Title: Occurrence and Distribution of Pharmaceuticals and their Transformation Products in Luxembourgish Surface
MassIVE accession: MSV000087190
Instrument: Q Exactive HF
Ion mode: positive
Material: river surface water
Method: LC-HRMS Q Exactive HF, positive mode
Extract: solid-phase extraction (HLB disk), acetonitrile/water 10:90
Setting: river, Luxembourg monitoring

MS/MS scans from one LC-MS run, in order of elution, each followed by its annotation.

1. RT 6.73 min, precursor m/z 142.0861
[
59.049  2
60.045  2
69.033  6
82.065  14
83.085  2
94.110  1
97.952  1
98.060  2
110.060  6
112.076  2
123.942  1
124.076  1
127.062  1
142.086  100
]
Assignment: The ion is C7H12NO2+.
Annotated peaks: 59.049: C3H7O+ (loss of C4H5NO); 60.045: C2H6NO+ (loss of C5H6O); 69.033: C4H5O+ (loss of C3H7NO); 82.065: C5H8N+ (loss of C2H4O2); 83.085: C6H11+ (loss of CHNO2); 98.060: C5H8NO+ (loss of C2H4O); 110.060: C6H8NO+ (loss of CH4O); 112.076: C6H10NO+ (loss of CH2O); 124.076: C7H10NO+ (loss of H2O); 142.086: C7H12NO2+ (precursor)

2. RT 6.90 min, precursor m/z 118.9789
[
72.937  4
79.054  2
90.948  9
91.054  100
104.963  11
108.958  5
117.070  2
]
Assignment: No annotation.

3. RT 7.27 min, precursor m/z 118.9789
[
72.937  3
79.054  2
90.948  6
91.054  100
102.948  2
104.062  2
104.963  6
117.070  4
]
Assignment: Not annotated.
